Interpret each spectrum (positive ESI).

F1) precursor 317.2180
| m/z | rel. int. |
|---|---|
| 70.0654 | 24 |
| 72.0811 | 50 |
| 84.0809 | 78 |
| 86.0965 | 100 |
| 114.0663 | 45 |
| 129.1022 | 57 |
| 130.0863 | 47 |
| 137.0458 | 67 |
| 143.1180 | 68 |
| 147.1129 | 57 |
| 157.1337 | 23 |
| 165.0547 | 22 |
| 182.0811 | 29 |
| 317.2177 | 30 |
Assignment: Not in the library, but it fragments like isoleucylisoleucyllysine (CCC(C)C(N)C(=O)NC(C(=O)NC(CCCCN)C(=O)O)C(C)CC) offset by -56.0626 = -C4H8. So [M+H]+ of C14H28N4O4. Treat the relationship as a lead only. RT 0.3 min.
Peak formulas, by exact mass: 70.0654 C4H8N+ | 72.0811 C4H10N+ | 84.0809 C5H10N+ | 86.0965 C5H12N+ | 114.0663 C4H8N3O+ | 129.1022 C6H13N2O+ loss of C8H16N2O3 | 130.0863 C6H12NO2+ loss of C8H17N3O2 | 143.1180 C7H15N2O+ loss of C7H14N2O3 | 147.1129 C6H15N2O2+ loss of C8H14N2O2 | 317.2177 C14H29N4O4+ (precursor)

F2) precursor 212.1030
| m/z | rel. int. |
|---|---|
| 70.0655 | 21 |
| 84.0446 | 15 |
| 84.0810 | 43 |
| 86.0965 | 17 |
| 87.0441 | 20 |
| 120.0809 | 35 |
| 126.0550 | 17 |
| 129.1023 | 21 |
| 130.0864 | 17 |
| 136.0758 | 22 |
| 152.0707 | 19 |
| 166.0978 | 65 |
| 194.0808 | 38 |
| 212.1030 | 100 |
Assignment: The ion is C9H14N3O3+. RT 0.4 min.
Peak formulas, by exact mass: 70.0655 C4H8N+ loss of C5H6N2O3 | 84.0446 C4H6NO+ loss of C5H8N2O2 | 84.0810 C5H10N+ loss of C4H4N2O3 | 86.0965 C5H12N+ loss of C4H2N2O3 | 87.0441 C4H7O2+ loss of C5H7N3O | 120.0809 C8H10N+ loss of CH4N2O3 | 126.0550 C6H8NO2+ loss of C3H6N2O | 129.1023 C6H13N2O+ loss of C3HNO2 | 130.0864 C6H12NO2+ loss of C3H2N2O | 136.0758 C8H10NO+ loss of CH4N2O2 | 152.0707 C8H10NO2+ loss of CH4N2O | 166.0978 C8H12N3O+ loss of CH2O2 | 212.1030 C9H14N3O3+ (precursor)

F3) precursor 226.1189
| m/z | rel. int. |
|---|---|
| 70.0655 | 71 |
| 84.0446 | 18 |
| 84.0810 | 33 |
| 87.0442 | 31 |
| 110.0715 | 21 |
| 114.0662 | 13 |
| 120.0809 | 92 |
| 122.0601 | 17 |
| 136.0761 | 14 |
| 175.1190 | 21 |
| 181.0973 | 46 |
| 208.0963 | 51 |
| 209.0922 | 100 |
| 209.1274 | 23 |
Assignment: Ion C10H16N3O3+, likely [M+H]+ of C10H15N3O3; structure open. RT 0.4 min.
Peak formulas, by exact mass: 70.0655 C4H8N+ loss of C6H8N2O3 | 84.0446 C4H6NO+ loss of C6H10N2O2 | 84.0810 C5H10N+ loss of C5H6N2O3 | 87.0442 C4H7O2+ loss of C6H9N3O | 110.0715 C5H8N3+ loss of C5H8O3 | 114.0662 C4H8N3O+ loss of C6H8O2 | 120.0809 C8H10N+ loss of C2H6N2O3 | 122.0601 C7H8NO+ loss of C3H8N2O2 | 136.0761 C8H10NO+ loss of C2H6N2O2 | 181.0973 C9H13N2O2+ loss of CH3NO | 209.0922 C10H13N2O3+ loss of NH3

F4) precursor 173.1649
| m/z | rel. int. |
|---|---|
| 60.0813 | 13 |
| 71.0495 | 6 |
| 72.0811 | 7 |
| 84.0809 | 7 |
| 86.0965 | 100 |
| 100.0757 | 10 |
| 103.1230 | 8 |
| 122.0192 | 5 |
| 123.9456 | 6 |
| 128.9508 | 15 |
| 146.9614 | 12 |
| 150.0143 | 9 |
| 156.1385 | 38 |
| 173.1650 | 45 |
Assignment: Ion C9H21N2O+, likely [M+H]+ of C9H20N2O; structure open. RT 0.5 min.
Peak formulas, by exact mass: 60.0813 C3H10N+ loss of C6H11NO | 71.0495 C4H7O+ loss of C5H14N2 | 72.0811 C4H10N+ loss of C5H11NO | 84.0809 C5H10N+ loss of C4H11NO | 86.0965 C5H12N+ loss of C4H9NO | 100.0757 C5H10NO+ loss of C4H11N | 103.1230 C5H15N2+ loss of C4H6O | 156.1385 C9H18NO+ loss of NH3 | 173.1650 C9H21N2O+ (precursor)

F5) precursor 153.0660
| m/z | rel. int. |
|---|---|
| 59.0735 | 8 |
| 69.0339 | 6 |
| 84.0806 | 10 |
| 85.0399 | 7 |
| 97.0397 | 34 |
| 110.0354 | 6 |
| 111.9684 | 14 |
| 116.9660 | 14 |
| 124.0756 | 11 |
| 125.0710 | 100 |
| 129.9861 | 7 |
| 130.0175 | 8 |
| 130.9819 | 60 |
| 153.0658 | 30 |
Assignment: The ion is C7H9N2O2+. RT 0.5 min.
Chance of each structure for C7H10N2O3 [M+H-H2O]+: 4-(2-oxo-1H-imidazol-3-yl)butanoic acid, O=C(O)CCCn1cc[nH]c1=O 0.41 | not listed 0.59
Peak formulas, by exact mass: 69.0339 C4H5O+ loss of C3H4N2O | 85.0399 C3H5N2O+ loss of C4H4O | 97.0397 C4H5N2O+ loss of C3H4O | 125.0710 C6H9N2O+ loss of CO | 153.0658 C7H9N2O2+ (precursor)

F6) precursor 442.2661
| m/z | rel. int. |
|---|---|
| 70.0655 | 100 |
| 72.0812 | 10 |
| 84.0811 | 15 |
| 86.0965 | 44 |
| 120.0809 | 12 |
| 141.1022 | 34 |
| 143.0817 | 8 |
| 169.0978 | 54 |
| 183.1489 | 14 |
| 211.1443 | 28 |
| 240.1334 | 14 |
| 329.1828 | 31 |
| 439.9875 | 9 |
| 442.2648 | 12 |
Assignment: Ion C20H36N5O6+, likely [M+H]+ of C20H35N5O6; structure open. RT 1.1 min.
Chance of each structure for C20H35N5O6 [M+H]+: CC(C)CC(NC(=O)C(C)NC(=O)C1CCCN1)C(=O)NC(C)C(=O)NC(C)C(=O)O (in silico) 0.11 | CCC(C)C(NC(=O)C(C)NC(=O)C1CCCN1)C(=O)NC(C)C(=O)NC(C)C(=O)O (in silico) 0.05 | not listed 0.84
Peak formulas, by exact mass: 70.0655 C4H8N+ | 72.0812 C4H10N+ | 84.0811 C5H10N+ | 86.0965 C5H12N+ | 120.0809 C8H10N+ | 141.1022 C7H13N2O+ | 143.0817 C6H11N2O2+ | 169.0978 C8H13N2O2+ | 183.1489 C10H19N2O+ | 211.1443 C11H19N2O2+ | 240.1334 C11H18N3O3+ | 329.1828 C14H25N4O5+ loss of C6H11NO | 442.2648 C20H36N5O6+ (precursor)

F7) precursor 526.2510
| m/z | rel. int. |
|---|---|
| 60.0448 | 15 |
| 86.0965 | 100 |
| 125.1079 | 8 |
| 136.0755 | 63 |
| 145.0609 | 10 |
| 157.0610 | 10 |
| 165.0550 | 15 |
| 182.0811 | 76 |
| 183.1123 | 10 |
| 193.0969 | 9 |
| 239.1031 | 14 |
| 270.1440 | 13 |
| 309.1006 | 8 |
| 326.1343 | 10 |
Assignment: Ion C23H36N5O9+, likely [M+H]+ of C23H35N5O9; structure open. Likely class: Polypeptides. RT 1.3 min.
Chance of each structure for C23H35N5O9 [M+H]+: CC(C)CC(N)C(=O)NC(CO)C(=O)NC(CO)C(=O)NCC(=O)NC(Cc1ccc(O)cc1)C(=O)O (in silico) 0.21 | not listed 0.79
Peak formulas, by exact mass: 60.0448 C2H6NO+ | 86.0965 C5H12N+ | 125.1079 C7H13N2+ | 136.0755 C8H10NO+ | 145.0609 C5H9N2O3+ | 157.0610 C6H9N2O3+ | 165.0550 C9H9O3+ | 182.0811 C9H12NO3+ | 183.1123 C9H15N2O2+ | 193.0969 C10H13N2O2+ | 239.1031 C11H15N2O4+ | 270.1440 C12H20N3O4+ | 326.1343 C14H20N3O6+

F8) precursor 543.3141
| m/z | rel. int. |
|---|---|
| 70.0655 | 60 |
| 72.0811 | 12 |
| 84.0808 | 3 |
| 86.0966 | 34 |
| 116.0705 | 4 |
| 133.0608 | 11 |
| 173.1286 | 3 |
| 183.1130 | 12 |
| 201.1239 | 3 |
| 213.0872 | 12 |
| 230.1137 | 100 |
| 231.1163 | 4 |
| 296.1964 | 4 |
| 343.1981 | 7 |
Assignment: Ion C24H43N6O8+, likely [M+H]+ of C24H42N6O8; structure open. RT 2.4 min.
Peak formulas, by exact mass: 70.0655 C4H8N+ | 72.0811 C4H10N+ | 86.0966 C5H12N+ | 133.0608 C4H9N2O3+ | 183.1130 C9H15N2O2+ | 213.0872 C9H13N2O4+ | 230.1137 C9H16N3O4+ | 343.1981 C15H27N4O5+

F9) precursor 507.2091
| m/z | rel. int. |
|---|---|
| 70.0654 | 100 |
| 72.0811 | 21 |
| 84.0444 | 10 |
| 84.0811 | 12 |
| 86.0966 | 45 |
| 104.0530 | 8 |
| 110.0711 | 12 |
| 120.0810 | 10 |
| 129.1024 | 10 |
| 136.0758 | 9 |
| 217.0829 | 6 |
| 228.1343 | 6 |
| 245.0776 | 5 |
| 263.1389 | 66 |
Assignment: The ion is C23H31N4O9+. RT 2.5 min.
Peak formulas, by exact mass: 70.0654 C4H8N+ | 72.0811 C4H10N+ | 84.0444 C4H6NO+ | 84.0811 C5H10N+ | 86.0966 C5H12N+ | 110.0711 C5H8N3+ | 120.0810 C8H10N+ | 129.1024 C6H13N2O+ | 136.0758 C8H10NO+ | 217.0829 C8H13N2O5+ | 228.1343 C10H18N3O3+ | 245.0776 C9H13N2O6+ | 263.1389 C14H19N2O3+

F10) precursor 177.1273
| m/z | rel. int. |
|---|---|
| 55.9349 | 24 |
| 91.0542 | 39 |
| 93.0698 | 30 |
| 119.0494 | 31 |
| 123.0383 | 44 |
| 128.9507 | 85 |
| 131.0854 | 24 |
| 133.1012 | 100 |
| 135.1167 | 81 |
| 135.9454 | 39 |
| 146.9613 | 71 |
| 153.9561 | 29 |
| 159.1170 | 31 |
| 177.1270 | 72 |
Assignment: The ion is C12H17O+. RT 2.7 min.
Peak formulas, by exact mass: 91.0542 C7H7+ loss of C5H10O | 93.0698 C7H9+ loss of C5H8O | 119.0494 C8H7O+ loss of C4H10 | 131.0854 C10H11+ loss of C2H6O | 133.1012 C10H13+ loss of C2H4O | 135.1167 C10H15+ loss of C2H2O | 159.1170 C12H15+ loss of H2O | 177.1270 C12H17O+ (precursor)

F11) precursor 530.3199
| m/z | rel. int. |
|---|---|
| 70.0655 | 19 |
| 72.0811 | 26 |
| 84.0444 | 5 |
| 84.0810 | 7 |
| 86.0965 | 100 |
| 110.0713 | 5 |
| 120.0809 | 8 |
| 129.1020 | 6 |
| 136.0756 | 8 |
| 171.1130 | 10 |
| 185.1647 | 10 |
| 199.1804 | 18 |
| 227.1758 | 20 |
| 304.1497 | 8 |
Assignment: Ion C24H44N5O8+, likely [M+H]+ of C24H43N5O8; structure open. RT 2.9 min.
Peak formulas, by exact mass: 70.0655 C4H8N+ | 72.0811 C4H10N+ | 84.0444 C4H6NO+ | 84.0810 C5H10N+ | 86.0965 C5H12N+ | 110.0713 C5H8N3+ | 120.0809 C8H10N+ | 129.1020 C6H13N2O+ | 136.0756 C8H10NO+ | 171.1130 C8H15N2O2+ | 185.1647 C10H21N2O+ | 199.1804 C11H23N2O+ | 227.1758 C12H23N2O2+ | 304.1497 C12H22N3O6+

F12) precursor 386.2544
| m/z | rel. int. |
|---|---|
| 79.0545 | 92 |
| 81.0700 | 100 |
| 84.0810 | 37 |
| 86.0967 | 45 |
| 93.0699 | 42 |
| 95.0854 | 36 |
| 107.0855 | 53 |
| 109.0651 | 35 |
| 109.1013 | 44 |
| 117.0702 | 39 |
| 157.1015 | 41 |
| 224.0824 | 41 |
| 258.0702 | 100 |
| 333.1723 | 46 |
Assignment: The ion is C20H36NO6+. RT 4.0 min.
Peak formulas, by exact mass: 79.0545 C6H7+ | 81.0700 C6H9+ | 93.0699 C7H9+ | 95.0854 C7H11+ | 107.0855 C8H11+ | 109.0651 C7H9O+ | 109.1013 C8H13+ | 117.0702 C9H9+ | 157.1015 C12H13+

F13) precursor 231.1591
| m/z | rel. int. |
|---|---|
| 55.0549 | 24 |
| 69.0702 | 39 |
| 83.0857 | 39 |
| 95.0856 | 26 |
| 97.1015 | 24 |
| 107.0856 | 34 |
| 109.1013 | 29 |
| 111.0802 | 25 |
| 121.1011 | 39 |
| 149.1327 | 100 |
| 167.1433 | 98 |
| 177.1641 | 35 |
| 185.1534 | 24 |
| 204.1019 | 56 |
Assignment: Ion C12H23O4+, likely [M+H]+ of C12H22O4; structure open. RT 4.4 min.
Chance of each structure for C12H22O4 [M+H]+: Dodecanedioic acid, O=C(O)CCCCCCCCCCC(=O)O 0.39 | not listed 0.61
Peak formulas, by exact mass: 55.0549 C4H7+ loss of C8H16O4 | 69.0702 C5H9+ loss of C7H14O4 | 83.0857 C6H11+ loss of C6H12O4 | 95.0856 C7H11+ loss of C5H12O4 | 97.1015 C7H13+ loss of C5H10O4 | 107.0856 C8H11+ loss of C4H12O4 | 109.1013 C8H13+ loss of C4H10O4 | 111.0802 C7H11O+ loss of C5H12O3 | 121.1011 C9H13+ loss of C3H10O4 | 149.1327 C11H17+ loss of CH6O4 | 167.1433 C11H19O+ loss of CH2O2 + H2O | 185.1534 C11H21O2+ loss of CH2O2

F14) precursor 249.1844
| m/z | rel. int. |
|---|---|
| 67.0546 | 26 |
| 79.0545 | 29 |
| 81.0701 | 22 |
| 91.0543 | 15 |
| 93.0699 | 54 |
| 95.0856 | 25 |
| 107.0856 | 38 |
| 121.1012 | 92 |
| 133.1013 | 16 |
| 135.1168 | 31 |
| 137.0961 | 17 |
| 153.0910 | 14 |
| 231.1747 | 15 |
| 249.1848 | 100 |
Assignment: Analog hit: FA 18:3;O | [M+H-H2O]+ | delta -28.0313 | -C2H4. Ion formula C16H25O2+. The formula is firmer than the structure. RT 4.4 min.
Peak formulas, by exact mass: 67.0546 C5H7+ loss of C11H18O2 | 79.0545 C6H7+ loss of C10H18O2 | 81.0701 C6H9+ loss of C10H16O2 | 91.0543 C7H7+ loss of C9H18O2 | 93.0699 C7H9+ loss of C9H16O2 | 95.0856 C7H11+ loss of C9H14O2 | 107.0856 C8H11+ loss of C8H14O2 | 121.1012 C9H13+ loss of C7H12O2 | 133.1013 C10H13+ loss of C6H12O2 | 135.1168 C10H15+ loss of C6H10O2 | 137.0961 C9H13O+ loss of C7H12O | 231.1747 C16H23O+ loss of H2O | 249.1848 C16H25O2+ (precursor)

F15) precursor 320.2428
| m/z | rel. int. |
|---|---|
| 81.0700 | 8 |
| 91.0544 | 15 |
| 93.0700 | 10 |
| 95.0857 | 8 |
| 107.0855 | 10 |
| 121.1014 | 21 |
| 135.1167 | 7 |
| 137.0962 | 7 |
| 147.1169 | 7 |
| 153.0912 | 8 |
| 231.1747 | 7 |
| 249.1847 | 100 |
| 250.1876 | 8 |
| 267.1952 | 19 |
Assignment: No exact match. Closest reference: FA 13:1;O3 ([M+NH4]+ 278.1962), shifted by +42.0470 (+C3H6). Formula C16H30O5, [M+NH4]+. The link is tentative. RT 4.5 min.
Peak formulas, by exact mass: 81.0700 C6H9+ | 91.0544 C7H7+ | 93.0700 C7H9+ | 95.0857 C7H11+ | 107.0855 C8H11+ | 121.1014 C9H13+ loss of C7H21NO5 | 135.1167 C10H15+ loss of C6H19NO5 | 137.0962 C9H13O+ loss of C7H21NO4 | 147.1169 C11H15+ loss of C5H19NO5 | 153.0912 C9H13O2+ loss of C7H21NO3 | 231.1747 C16H23O+ loss of H11NO4 | 249.1847 C16H25O2+ loss of H9NO3 | 267.1952 C16H27O3+ loss of 2 H2O + NH3

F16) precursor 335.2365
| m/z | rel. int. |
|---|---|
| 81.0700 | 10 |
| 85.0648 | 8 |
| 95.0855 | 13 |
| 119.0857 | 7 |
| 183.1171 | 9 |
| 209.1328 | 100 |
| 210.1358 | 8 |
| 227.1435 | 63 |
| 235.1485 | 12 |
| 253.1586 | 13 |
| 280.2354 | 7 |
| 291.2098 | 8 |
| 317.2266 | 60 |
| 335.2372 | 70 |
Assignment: Ion formula probably C24H31O+. RT 4.6 min.
Peak formulas, by exact mass: 81.0700 C6H9+ | 85.0648 C5H9O+ | 95.0855 C7H11+ | 119.0857 C9H11+ | 183.1171 C14H15+ loss of C10H16O | 209.1328 C16H17+ loss of C8H14O | 227.1435 C16H19O+ loss of C8H12 | 235.1485 C18H19+ loss of C6H12O | 253.1586 C18H21O+ loss of C6H10 | 291.2098 C22H27+ loss of C2H4O | 317.2266 C24H29+ loss of H2O | 335.2372 C24H31O+ (precursor)

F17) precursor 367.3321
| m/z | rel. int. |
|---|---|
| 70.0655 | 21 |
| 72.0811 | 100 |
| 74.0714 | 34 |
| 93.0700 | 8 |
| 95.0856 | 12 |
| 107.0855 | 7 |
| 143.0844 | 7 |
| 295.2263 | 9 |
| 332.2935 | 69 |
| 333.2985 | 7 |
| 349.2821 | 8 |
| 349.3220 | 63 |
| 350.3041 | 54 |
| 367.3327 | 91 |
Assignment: The ion is C22H43N2O2+. RT 4.9 min.
Peak formulas, by exact mass: 70.0655 C4H8N+ | 72.0811 C4H10N+ | 93.0700 C7H9+ | 95.0856 C7H11+ | 107.0855 C8H11+ | 332.2935 C22H38NO+ loss of H2O + NH3 | 349.3220 C22H41N2O+ loss of H2O | 350.3041 C22H40NO2+ loss of NH3 | 367.3327 C22H43N2O2+ (precursor)

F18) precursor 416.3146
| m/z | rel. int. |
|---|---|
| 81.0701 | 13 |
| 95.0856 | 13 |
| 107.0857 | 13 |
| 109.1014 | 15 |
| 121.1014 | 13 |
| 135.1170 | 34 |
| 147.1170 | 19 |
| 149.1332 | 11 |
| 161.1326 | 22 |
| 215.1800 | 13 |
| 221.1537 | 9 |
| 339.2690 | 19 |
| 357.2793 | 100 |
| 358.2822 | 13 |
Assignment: The ion is C26H42NO3+. RT 5.3 min.
Peak formulas, by exact mass: 81.0701 C6H9+ | 95.0856 C7H11+ | 107.0857 C8H11+ | 109.1014 C8H13+ | 121.1014 C9H13+ | 135.1170 C10H15+ | 147.1170 C11H15+ | 149.1332 C11H17+ | 161.1326 C12H17+ | 215.1800 C16H23+ | 221.1537 C14H21O2+ loss of C12H21NO | 339.2690 C24H35O+ loss of C2H7NO2 | 357.2793 C24H37O2+ loss of C2H5NO

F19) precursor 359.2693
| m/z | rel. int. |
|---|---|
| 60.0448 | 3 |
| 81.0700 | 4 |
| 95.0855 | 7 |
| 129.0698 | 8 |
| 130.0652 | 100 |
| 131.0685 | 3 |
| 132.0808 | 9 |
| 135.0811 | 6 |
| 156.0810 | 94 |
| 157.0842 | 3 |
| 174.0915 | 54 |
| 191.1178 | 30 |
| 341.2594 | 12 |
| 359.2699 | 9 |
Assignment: Ion C22H35N2O2+, likely [M+H]+ of C22H34N2O2; structure open. Likely class: Indoles and derivatives. RT 6.1 min.
Chance of each structure for C22H34N2O2 [M+H]+: CCCCCCCCCCC(=O)NC(CO)Cc1c[nH]c2ccccc12 (in silico) 0.21 | not listed 0.79
Peak formulas, by exact mass: 95.0855 C7H11+ | 129.0698 C10H9+ | 130.0652 C9H8N+ | 132.0808 C9H10N+ | 135.0811 C9H11O+ | 156.0810 C11H10N+ | 174.0915 C11H12NO+ loss of C11H23NO | 191.1178 C11H15N2O+ loss of C11H20O | 341.2594 C22H33N2O+ loss of H2O | 359.2699 C22H35N2O2+ (precursor)

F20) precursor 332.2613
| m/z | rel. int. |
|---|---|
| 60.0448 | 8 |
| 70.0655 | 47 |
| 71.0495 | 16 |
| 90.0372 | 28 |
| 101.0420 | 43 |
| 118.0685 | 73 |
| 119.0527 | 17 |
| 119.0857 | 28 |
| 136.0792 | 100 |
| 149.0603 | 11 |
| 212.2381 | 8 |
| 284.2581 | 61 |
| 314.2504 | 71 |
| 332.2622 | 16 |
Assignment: Ion C18H38NO2S+, likely [M+H]+ of C18H37NO2S; structure open. RT 6.6 min.
Peak formulas, by exact mass: 60.0448 C2H6NO+ | 70.0655 C4H8N+ | 71.0495 C4H7O+ | 90.0372 C3H8NS+ | 101.0420 C5H9S+ | 118.0685 C5H12NS+ | 119.0527 C5H11OS+ | 119.0857 C9H11+ | 136.0792 C5H14NOS+ loss of C13H24O | 212.2381 C14H30N+ loss of C4H8O2S | 284.2581 C17H34NO2+ loss of CH4S | 314.2504 C18H36NOS+ loss of H2O | 332.2622 C18H38NO2S+ (precursor)

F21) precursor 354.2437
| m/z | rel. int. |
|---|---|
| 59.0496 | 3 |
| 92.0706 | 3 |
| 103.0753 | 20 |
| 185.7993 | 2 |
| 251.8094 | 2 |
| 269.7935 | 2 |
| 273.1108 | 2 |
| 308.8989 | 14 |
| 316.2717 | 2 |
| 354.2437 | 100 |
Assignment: Ion C18H37NNaO2S+, likely [M+Na]+ of C18H37NO2S; structure open. Another ion of the same compound would help confirm this. RT 6.6 min.
Peak formulas, by exact mass: 59.0496 C3H7O+ | 92.0706 C3H10NO2+ | 103.0753 C5H11O2+ | 354.2437 C18H37NNaO2S+ (precursor)

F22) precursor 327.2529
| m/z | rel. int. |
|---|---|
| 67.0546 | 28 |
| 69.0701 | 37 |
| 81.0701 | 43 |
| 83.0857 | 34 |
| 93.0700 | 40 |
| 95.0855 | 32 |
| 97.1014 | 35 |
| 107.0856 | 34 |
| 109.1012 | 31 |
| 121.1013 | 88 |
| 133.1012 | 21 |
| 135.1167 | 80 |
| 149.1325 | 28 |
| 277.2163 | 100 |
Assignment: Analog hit: FA 18:1;O methyl ester | [M+H-H2O]+ | delta +31.9898 | +O2. That gives C19H35O4+. The scaffold is a hypothesis. RT 7.1 min.
Peak formulas, by exact mass: 67.0546 C5H7+ | 69.0701 C5H9+ | 81.0701 C6H9+ | 83.0857 C6H11+ | 93.0700 C7H9+ | 95.0855 C7H11+ | 97.1014 C7H13+ | 107.0856 C8H11+ | 109.1012 C8H13+ | 121.1013 C9H13+ | 133.1012 C10H13+ loss of C9H22O4 | 135.1167 C10H15+ loss of C9H20O4 | 149.1325 C11H17+ loss of C8H18O4 | 277.2163 C18H29O2+ loss of CH6O2

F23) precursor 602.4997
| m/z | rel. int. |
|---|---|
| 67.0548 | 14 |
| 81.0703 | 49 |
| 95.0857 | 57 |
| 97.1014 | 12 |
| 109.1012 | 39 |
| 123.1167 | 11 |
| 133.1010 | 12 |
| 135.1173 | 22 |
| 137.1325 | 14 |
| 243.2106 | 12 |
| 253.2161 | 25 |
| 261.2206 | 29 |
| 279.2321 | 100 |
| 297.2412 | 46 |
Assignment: The ion is C34H68NO7+. RT 7.1 min.
Peak formulas, by exact mass: 67.0548 C5H7+ | 81.0703 C6H9+ | 95.0857 C7H11+ | 97.1014 C7H13+ | 109.1012 C8H13+ | 123.1167 C9H15+ | 133.1010 C10H13+ | 135.1173 C10H15+ | 137.1325 C10H17+ | 243.2106 C18H27+ | 253.2161 C16H29O2+ | 261.2206 C18H29O+ | 279.2321 C18H31O2+

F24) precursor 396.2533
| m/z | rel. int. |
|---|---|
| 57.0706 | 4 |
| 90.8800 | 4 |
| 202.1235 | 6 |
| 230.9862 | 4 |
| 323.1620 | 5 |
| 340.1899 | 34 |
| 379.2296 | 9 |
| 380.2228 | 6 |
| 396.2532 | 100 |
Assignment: The ion is C25H34NO3+. RT 8.0 min.
Peak formulas, by exact mass: 57.0706 C4H9+ | 202.1235 C13H16NO+ loss of C12H18O2 | 340.1899 C21H26NO3+ loss of C4H8 | 380.2228 C24H30NO3+ loss of CH4 | 396.2532 C25H34NO3+ (precursor)
